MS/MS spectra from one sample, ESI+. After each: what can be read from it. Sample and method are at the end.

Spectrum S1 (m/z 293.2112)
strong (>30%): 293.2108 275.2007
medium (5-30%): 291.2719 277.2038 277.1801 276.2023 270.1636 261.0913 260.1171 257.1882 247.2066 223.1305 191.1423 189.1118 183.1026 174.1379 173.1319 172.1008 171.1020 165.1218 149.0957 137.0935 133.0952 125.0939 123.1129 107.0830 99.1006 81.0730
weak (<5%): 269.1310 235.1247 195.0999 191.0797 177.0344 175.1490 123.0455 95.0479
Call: Composition C18H29O3+; not identified further. Estimated probability 0.98. RT = 3.8 min.
Peaks:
95.0479 C6H7O+
125.0939 C8H13O+
149.0957 C10H13O+
171.1020 C9H15O3+
173.1319 C13H17+
175.1490 C13H19+
183.1026 C10H15O3+
191.1423 C13H19O+
195.0999 C11H15O3+
223.1305 C13H19O3+
247.2066 C17H27O+
257.1882 C18H25O+
275.2007 C18H27O2+
277.1801 C17H25O3+
293.2108 C18H29O3+ precursor

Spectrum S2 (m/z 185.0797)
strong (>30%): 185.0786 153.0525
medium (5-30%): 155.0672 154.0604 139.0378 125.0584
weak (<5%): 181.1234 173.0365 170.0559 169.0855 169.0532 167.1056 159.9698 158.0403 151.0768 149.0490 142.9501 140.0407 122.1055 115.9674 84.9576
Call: Composition C9H13O4+; not identified further. Class: Phenols. May be an in-source fragment. Estimated probability 1.00. RT = 2.3 min.
Peaks:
125.0584 C7H9O2+
139.0378 C7H7O3+
153.0525 C8H9O3+
185.0786 C9H13O4+ precursor

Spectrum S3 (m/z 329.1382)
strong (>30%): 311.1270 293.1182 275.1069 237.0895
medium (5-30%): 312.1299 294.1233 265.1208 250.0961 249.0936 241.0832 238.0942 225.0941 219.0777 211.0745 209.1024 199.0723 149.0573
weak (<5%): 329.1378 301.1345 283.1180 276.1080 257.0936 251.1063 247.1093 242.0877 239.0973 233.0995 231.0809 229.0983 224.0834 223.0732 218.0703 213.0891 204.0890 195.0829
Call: Ion C19H21O5+, likely [M+H]+ of C19H20O5; structure open. Estimated probability 0.94. RT = 2.8 min.
Peaks:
149.0573 C9H9O2+
211.0745 C14H11O2+
219.0777 C16H11O+
223.0732 C15H11O2+
237.0895 C16H13O2+
241.0832 C15H13O3+
247.1093 C18H15O+
257.0936 C19H13O+
265.1208 C18H17O2+
275.1069 C19H15O2+
293.1182 C19H17O3+
311.1270 C19H19O4+
329.1378 C19H21O5+ precursor

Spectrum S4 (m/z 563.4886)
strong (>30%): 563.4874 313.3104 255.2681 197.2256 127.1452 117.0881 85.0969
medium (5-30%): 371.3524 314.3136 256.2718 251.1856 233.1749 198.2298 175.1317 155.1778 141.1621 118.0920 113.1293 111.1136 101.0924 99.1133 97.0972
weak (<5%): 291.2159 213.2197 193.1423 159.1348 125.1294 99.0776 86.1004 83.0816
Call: Ion C32H67O7+, likely [M+H]+ of C32H66O7; structure open. Class: Organooxygen compounds. Estimated probability 0.93. RT = 6.4 min.
Peaks:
141.1621 C10H21+
155.1778 C11H23+
175.1317 C9H19O3+
193.1423 C9H21O4+
197.2256 C14H29+
233.1749 C12H25O4+
251.1856 C12H27O5+
255.2681 C17H35O+
313.3104 C20H41O2+
371.3524 C23H47O3+
563.4874 C32H67O7+ precursor
Chance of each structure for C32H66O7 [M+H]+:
19% CCCCCCCCCCCCCCOCC(C)OCC(C)OCC(C)OCC(C)OCC(C)OCC(C)O (in silico)
81% other

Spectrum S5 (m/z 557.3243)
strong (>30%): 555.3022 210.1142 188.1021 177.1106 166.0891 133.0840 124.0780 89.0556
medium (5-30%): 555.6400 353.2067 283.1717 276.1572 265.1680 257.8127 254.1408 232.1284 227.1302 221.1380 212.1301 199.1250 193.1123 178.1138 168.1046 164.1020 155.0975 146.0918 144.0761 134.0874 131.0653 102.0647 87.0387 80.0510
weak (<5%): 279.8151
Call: Composition C28H49N2O7S+; not identified further. This ion alone may not settle the call. Estimated probability 0.92. RT = 3.2 min.
Peaks:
166.0891 C6H16NO2S+
199.1250 C10H19N2S+
210.1142 C8H20NO3S+
254.1408 C10H24NO4S+
265.1680 C18H21N2+
276.1572 C16H22NO3+

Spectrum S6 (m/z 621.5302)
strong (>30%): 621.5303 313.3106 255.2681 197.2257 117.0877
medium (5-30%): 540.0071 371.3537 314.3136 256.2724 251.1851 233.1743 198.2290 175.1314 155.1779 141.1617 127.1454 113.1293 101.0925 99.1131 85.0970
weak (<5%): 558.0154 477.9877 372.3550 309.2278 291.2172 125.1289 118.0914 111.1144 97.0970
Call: Ion C35H73O8+, likely [M+H]+ of C35H72O8; structure open. Class: Organooxygen compounds. Estimated probability 0.92. RT = 6.6 min.
Peaks:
141.1617 C10H21+
155.1779 C11H23+
175.1314 C9H19O3+
197.2257 C14H29+
233.1743 C12H25O4+
251.1851 C12H27O5+
255.2681 C17H35O+
291.2172 C15H31O5+
309.2278 C15H33O6+
313.3106 C20H41O2+
371.3537 C23H47O3+
621.5303 C35H73O8+ precursor
Chance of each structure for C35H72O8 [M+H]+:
14% CCCCCCCCCCCCCCOCC(C)OCC(C)OCC(C)OCC(C)OCC(C)OCC(C)OCC(C)O (in silico)
86% other

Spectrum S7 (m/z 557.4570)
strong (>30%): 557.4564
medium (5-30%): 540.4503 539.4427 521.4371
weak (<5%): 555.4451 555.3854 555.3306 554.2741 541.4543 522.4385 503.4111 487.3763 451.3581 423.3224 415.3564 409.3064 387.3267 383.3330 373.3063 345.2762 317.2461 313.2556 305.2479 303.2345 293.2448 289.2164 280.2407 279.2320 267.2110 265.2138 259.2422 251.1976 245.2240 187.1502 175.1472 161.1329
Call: Composition C36H61O4+; not identified further. Class: Fatty Acyls. Estimated probability 0.98. RT = 4.5 min.
Peaks:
161.1329 C12H17+
175.1472 C13H19+
245.2240 C18H29+
251.1976 C16H27O2+
259.2422 C19H31+
265.2138 C17H29O2+
267.2110 C20H27+
279.2320 C18H31O2+
289.2164 C19H29O2+
293.2448 C19H33O2+
305.2479 C20H33O2+
317.2461 C21H33O2+
345.2762 C23H37O2+
373.3063 C25H41O2+
383.3330 C27H43O+
387.3267 C26H43O2+
415.3564 C28H47O2+
487.3763 C31H51O4+
503.4111 C32H55O4+
521.4371 C36H57O2+
539.4427 C36H59O3+
557.4564 C36H61O4+ precursor

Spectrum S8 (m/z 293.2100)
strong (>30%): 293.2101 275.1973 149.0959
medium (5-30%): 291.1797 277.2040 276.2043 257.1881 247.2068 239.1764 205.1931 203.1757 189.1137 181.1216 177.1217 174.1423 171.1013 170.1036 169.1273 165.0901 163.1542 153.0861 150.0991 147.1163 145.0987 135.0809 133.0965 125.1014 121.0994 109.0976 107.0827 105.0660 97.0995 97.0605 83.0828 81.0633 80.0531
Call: Composition C18H29O3+; not identified further. Estimated probability 0.98. RT = 4.4 min.
Peaks:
97.0995 C7H13+
121.0994 C9H13+
135.0809 C9H11O+
147.1163 C11H15+
149.0959 C10H13O+
165.0901 C10H13O2+
171.1013 C9H15O3+
181.1216 C11H17O2+
205.1931 C15H25+
239.1764 C18H23+
247.2068 C17H27O+
257.1881 C18H25O+
275.1973 C18H27O2+
293.2101 C18H29O3+ precursor

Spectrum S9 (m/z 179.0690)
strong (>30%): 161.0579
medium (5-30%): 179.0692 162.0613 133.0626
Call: Composition C10H11O3+; not identified further. Class: Cinnamic acids and derivatives. May be an in-source fragment. Estimated probability 1.00. RT = 5.2 min.
Peaks:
133.0626 C9H9O+
161.0579 C10H9O2+
179.0692 C10H11O3+ precursor

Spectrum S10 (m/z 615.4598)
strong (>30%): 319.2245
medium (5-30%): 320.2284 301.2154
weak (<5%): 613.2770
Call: Composition C36H64NaO6+; not identified further. Class: Fatty Acyls. Estimated probability 0.96. RT = 4.5 min

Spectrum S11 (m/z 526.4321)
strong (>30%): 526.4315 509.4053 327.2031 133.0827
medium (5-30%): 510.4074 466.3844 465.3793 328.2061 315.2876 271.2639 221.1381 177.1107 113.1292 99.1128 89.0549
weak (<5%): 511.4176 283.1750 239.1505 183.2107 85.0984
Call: Ion C27H60NO8+, likely [M+NH4]+ of C27H56O8; structure open. Class: Organooxygen compounds. Estimated probability 0.91. RT = 4.9 min.
Peaks:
271.2639 C17H35O2+
283.1750 C12H27O7+
327.2031 C14H31O8+
465.3793 C25H53O7+
509.4053 C27H57O8+
526.4315 C27H60NO8+ precursor
Chance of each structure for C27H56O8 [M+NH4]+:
23% CCCCCCCCCCCCCOCCOCCOCCOCCOCCOCCOCCO
16% CC(C)CCCCCCCCCCOCCOCCOCCOCCOCCOCCOCCO
61% other

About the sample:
Source: Homo sapiens
Mass spectrometer: maXis
Sample: material: skin; clinical group: healthy
Title: DrugMetabolism
Tags: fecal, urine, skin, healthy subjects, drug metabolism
